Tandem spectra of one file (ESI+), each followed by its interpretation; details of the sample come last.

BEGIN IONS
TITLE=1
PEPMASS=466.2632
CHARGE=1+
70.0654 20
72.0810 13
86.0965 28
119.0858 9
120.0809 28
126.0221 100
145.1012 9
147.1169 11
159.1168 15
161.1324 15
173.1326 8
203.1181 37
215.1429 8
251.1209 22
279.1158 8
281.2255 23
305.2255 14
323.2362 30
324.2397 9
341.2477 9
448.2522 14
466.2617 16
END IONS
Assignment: Fragment formulas: 323.2362 C23H31O+, 281.2255 C21H29+, 126.0221 C2H8NO3S+, 120.0809 C8H10N+, 86.0965 C5H12N+, 70.0654 C4H8N+. Composition C25H40NO5S+; not identified further. Likely class: Steroids and steroid derivatives. Confidence 0.99. Retention 2.9 min.

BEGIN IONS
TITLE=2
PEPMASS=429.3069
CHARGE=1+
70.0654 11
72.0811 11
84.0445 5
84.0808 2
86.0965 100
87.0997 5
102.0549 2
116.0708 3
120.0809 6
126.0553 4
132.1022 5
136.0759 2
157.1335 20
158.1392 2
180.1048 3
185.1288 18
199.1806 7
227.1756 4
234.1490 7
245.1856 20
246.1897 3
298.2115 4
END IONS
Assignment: Likely formula C21H40N4O5 ([M+H]+, ion C21H41N4O5+). Confidence 0.98. Retention 2.8 min.

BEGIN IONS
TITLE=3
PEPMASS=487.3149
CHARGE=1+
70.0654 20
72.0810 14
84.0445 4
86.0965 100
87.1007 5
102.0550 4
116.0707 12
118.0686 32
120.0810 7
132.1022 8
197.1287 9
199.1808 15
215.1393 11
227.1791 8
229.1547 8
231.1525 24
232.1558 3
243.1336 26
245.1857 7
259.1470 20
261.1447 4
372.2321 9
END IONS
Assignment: Likely formula C23H42N4O7 ([M+H]+, ion C23H43N4O7+). Confidence 0.90. Retention 2.8 min.

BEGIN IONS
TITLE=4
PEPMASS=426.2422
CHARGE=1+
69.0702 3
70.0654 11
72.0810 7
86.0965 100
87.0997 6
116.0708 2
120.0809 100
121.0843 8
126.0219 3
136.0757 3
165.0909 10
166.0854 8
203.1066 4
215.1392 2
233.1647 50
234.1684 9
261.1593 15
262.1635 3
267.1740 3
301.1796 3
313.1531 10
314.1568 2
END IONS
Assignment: Main product ions: 233.1647 C14H21N2O+, 120.0809 C8H10N+, 86.0965 C5H12N+. Likely formula C24H31N3O4 ([M+H]+, ion C24H32N3O4+). Confidence 0.99. Retention 3.0 min.
Candidates for C24H31N3O4 [M+H]+, with the chance of each: 0.44 Ile-Phe-Phe, CCC(C)C(N)C(=O)NC(Cc1ccccc1)C(=O)NC(Cc1ccccc1)C(=O)O; 0.09 Leu-Phe-Phe, CC(C)CC(N)C(=O)NC(Cc1ccccc1)C(=O)NC(Cc1ccccc1)C(=O)O; 0.47 none of these

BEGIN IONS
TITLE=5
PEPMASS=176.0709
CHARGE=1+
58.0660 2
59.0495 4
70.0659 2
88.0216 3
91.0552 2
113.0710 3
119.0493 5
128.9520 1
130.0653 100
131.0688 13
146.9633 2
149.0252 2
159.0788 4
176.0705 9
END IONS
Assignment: Likely formula C10H9NO2 ([M+H]+, ion C10H10NO2+). Confidence 0.99. Retention 2.9 min.
Candidates for C10H9NO2 [M+H]+, with the chance of each: 0.38 Indole-3-acetic acid, O=C(O)Cc1c[nH]c2ccccc12; 0.62 none of these

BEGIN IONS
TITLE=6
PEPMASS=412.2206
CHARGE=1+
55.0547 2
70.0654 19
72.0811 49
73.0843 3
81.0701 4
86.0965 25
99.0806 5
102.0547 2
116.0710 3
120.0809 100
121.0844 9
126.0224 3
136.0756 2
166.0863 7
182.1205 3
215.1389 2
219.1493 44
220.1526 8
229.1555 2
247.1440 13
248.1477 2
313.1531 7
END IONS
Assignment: Likely formula C23H29N3O4 ([M+H]+, ion C23H30N3O4+). Confidence 0.96. Retention 2.9 min.
Candidates for C23H29N3O4 [M+H]+, with the chance of each: 0.08 Val-Phe-Phe, CC(C)C(N)C(=O)NC(Cc1ccccc1)C(=O)NC(Cc1ccccc1)C(=O)O; 0.04 Phe-Val-Phe, CC(C)C(NC(=O)C(N)Cc1ccccc1)C(=O)NC(Cc1ccccc1)C(=O)O; 0.88 none of these

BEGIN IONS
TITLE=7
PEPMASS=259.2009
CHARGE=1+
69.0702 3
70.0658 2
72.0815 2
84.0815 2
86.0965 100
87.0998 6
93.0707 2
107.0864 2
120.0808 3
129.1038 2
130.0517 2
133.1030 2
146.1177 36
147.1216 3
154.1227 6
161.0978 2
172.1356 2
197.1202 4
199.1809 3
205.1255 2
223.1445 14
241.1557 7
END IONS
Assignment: Assigned ions: 146.1177 C7H16NO2+, 120.0808 C8H10N+, 86.0965 C5H12N+, 69.0702 C5H9+. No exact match. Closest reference: H-Leu-Ile-OH, CCC(C)C(NC(=O)C(N)CC(C)C)C(=O)O ([M+H]+ 245.1860), shifted by +14.0157 (+CH2). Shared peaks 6, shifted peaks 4. That gives C13H26N2O3 ([M+H]+). Reads as one more CH2 (methylated form or homolog). The formula is firmer than the structure. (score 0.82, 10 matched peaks). Retention 2.7 min.

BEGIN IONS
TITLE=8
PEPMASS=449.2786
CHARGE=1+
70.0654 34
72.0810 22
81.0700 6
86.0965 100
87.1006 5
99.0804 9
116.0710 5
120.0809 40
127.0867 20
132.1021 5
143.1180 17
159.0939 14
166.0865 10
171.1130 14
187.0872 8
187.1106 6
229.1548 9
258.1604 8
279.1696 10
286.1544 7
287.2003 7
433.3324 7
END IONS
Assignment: Main product ions: 120.0809 C8H10N+, 86.0965 C5H12N+, 72.0810 C4H10N+, 70.0654 C4H8N+. Likely formula C23H36N4O5 ([M+H]+, ion C23H37N4O5+). Confidence 0.93. Retention 3.0 min.

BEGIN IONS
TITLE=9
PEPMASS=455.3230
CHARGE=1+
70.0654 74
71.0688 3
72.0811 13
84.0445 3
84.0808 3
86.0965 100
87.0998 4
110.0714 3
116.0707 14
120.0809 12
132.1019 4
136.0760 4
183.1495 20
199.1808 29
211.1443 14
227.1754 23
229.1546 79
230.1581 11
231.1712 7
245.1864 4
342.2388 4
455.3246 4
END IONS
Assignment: Likely formula C23H42N4O5 ([M+H]+, ion C23H43N4O5+). Likely class: Polypeptides. Confidence 0.99. Retention 2.8 min.

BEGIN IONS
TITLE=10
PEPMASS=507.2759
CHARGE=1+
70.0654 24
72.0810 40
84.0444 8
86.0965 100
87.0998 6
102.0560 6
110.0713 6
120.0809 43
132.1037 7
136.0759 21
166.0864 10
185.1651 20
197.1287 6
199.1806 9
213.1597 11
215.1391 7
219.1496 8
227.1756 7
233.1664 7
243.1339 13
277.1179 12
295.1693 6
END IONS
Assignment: Fragment formulas: 120.0809 C8H10N+, 86.0965 C5H12N+, 72.0810 C4H10N+, 70.0654 C4H8N+. Likely formula C25H38N4O7 ([M+H]+, ion C25H39N4O7+). Confidence 0.98. Retention 2.7 min.

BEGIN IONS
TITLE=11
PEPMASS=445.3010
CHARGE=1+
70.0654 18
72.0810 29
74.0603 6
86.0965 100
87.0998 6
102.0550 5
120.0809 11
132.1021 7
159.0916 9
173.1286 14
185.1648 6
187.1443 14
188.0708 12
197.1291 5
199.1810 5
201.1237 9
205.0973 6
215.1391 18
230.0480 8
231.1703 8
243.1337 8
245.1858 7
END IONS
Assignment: Likely formula C21H40N4O6 ([M+H]+, ion C21H41N4O6+). Confidence 0.96. Retention 2.6 min.

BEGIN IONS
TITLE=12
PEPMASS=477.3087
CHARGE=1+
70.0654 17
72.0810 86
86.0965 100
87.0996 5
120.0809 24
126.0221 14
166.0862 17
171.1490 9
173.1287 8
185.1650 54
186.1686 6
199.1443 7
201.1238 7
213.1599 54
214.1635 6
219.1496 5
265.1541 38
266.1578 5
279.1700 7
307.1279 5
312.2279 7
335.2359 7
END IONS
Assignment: Assigned ions: 265.1541 C14H21N2O3+, 213.1599 C11H21N2O2+, 185.1650 C10H21N2O+, 120.0809 C8H10N+, 86.0965 C5H12N+, 72.0810 C4H10N+. Likely formula C25H40N4O5 ([M+H]+, ion C25H41N4O5+). Likely class: Polypeptides. Confidence 0.98. Retention 2.9 min.
Candidates for C25H40N4O5 [M+H]+, with the chance of each: 0.09 CC(C)CC(N)C(=O)NC(C(=O)NC(C(=O)NC(Cc1ccccc1)C(=O)O)C(C)C)C(C)C (in silico); 0.05 CCC(C)C(N)C(=O)NC(C(=O)NC(C(=O)NC(Cc1ccccc1)C(=O)O)C(C)C)C(C)C (in silico); 0.86 none of these

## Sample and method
Source: Mus musculus
Instrument: Q-Exactive
Preparation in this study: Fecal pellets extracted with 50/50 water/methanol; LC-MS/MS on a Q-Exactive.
Latitude and longitude as deposited: 32.84 N, 117.26 W
Medium: high-fat diet
Time: collection 2
Dose: 6 weeks
Setting: In chamber
Cage: 6
Extract: 50/50 water/methanol
Treatment: intermittent hypoxia (IHH)
Material: feces
Genotype: LDLR knockout
Project: Mouse Fecal Metabolites
Keywords: Mouse, Fecal, Feces
